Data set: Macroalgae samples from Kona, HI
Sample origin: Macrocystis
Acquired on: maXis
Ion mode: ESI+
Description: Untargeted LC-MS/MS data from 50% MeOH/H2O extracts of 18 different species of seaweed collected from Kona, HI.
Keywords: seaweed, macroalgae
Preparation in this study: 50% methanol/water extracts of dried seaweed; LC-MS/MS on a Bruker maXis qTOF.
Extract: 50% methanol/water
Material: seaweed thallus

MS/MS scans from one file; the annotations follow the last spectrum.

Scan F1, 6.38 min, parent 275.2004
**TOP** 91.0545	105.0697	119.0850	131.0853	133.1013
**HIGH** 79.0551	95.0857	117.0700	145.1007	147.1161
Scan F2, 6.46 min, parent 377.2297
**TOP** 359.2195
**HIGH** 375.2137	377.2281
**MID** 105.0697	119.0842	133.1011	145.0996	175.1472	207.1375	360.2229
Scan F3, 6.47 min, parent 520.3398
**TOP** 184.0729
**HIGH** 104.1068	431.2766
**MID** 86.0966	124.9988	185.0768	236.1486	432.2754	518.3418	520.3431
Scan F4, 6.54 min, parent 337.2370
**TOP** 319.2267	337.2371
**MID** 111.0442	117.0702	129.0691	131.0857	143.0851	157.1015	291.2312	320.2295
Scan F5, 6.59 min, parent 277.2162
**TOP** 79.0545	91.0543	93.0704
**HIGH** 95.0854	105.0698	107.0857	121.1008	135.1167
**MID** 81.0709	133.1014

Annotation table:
F1 (275.2004): Composition C18H27O2+; not identified further. Likely class: Fatty Acyls.
Assigned peaks: 79.0551: C6H7+ (C12H20O2 lost) | 91.0545: C7H7+ (C11H20O2 lost) | 95.0857: C7H11+ (C11H16O2 lost) | 105.0697: C8H9+ (C10H18O2 lost) | 117.0700: C9H9+ (C9H18O2 lost) | 119.0850: C9H11+ (C9H16O2 lost) | 131.0853: C10H11+ (C8H16O2 lost) | 133.1013: C10H13+ (C8H14O2 lost) | 145.1007: C11H13+ (C7H14O2 lost) | 147.1161: C11H15+ (C7H12O2 lost)
F2 (377.2297): Likely formula C20H34O5 ([M+Na]+, ion C20H34NaO5+).
Assigned peaks: 105.0697: C8H9+ | 133.1011: C10H13+ | 175.1472: C13H19+ | 207.1375: C13H19O2+ (C7H15NaO3 lost) | 359.2195: C20H32NaO4+ (H2O lost) | 377.2281: C20H34NaO5+ precursor
Candidates for C20H34O5 [M+Na]+, with the chance of each: dinoprost, CCCCCC(O)C=CC1C(O)CC(O)C1CC=CCCCC(=O)O 0.23 | 6-beta-Prostaglandin I1, CCCCCC(O)C=CC1C(O)CC2OC(CCCCC(=O)O)CC21 0.11 | PGD1, CCCCCC(O)C=CC1C(=O)CC(O)C1CCCCCCC(=O)O 0.08 | alprostadil, CCCCCC(O)C=CC1C(O)CC(=O)C1CCCCCCC(=O)O 0.04 | 11-epi-8-F2t-IsoP, CCCCCC1C(O)CC(O)C1C=CC(O)CC=CCCCC(=O)O 0.04 | not listed 0.50
F3 (520.3398): lysophosphatidylcholine; LPC 18:2; C26H50NO7P; [M+H]+.
Assigned peaks: 86.0966: C5H12N+ | 104.1068: C5H14NO+ | 124.9988: C2H6O4P+ | 184.0729: C5H15NO4P+ | 520.3431: C26H51NO7P+ precursor
F4 (337.2370): Composition C20H33O4+; not identified further.
Assigned peaks: 111.0442: C6H7O2+ | 117.0702: C9H9+ | 129.0691: C10H9+ | 131.0857: C10H11+ | 143.0851: C11H11+ (C9H22O4 lost) | 157.1015: C12H13+ (C8H20O4 lost) | 291.2312: C19H31O2+ (CH2O2 lost) | 319.2267: C20H31O3+ (H2O lost) | 337.2371: C20H33O4+ precursor
F5 (277.2162): Composition C18H29O2+; not identified further. Likely class: Fatty Acyls.
Assigned peaks: 79.0545: C6H7+ (C12H22O2 lost) | 91.0543: C7H7+ (C11H22O2 lost) | 93.0704: C7H9+ (C11H20O2 lost) | 95.0854: C7H11+ (C11H18O2 lost) | 105.0698: C8H9+ (C10H20O2 lost) | 107.0857: C8H11+ (C10H18O2 lost) | 121.1008: C9H13+ (C9H16O2 lost) | 133.1014: C10H13+ (C8H16O2 lost) | 135.1167: C10H15+ (C8H14O2 lost)
